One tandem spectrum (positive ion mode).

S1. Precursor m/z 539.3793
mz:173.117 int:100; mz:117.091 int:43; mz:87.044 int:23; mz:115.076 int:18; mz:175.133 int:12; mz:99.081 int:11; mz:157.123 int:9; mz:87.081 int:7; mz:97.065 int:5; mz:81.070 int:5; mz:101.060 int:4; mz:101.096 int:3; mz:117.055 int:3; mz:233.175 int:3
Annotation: Ion formula C27H55O10+; adduct and structure open. This ion alone may not settle the call. Confidence 0.92. Retention 10.1 min.
Assigned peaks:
81.070 = C6H9+
87.044 = C4H7O2+
87.081 = C5H11O+
97.065 = C6H9O+
99.081 = C6H11O+
115.076 = C6H11O2+
117.091 = C6H13O2+
157.123 = C9H17O2+
173.117 = C9H17O3+
175.133 = C9H19O3+

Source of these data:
Source given for the study: environmental samples
Instrument: Q Exactive
Study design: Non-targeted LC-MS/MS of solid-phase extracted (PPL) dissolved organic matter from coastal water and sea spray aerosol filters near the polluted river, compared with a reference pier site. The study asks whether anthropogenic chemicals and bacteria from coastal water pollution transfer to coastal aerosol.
Material: coastal water dissolved organic matter (PPL extract)
Data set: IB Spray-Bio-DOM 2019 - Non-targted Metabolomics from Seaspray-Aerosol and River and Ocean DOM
